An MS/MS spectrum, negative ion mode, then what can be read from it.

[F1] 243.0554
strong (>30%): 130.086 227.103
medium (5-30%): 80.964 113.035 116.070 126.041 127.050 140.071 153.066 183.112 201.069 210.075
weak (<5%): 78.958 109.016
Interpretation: No confident match or formula. tR 2.1 min. Energy setting: 40.
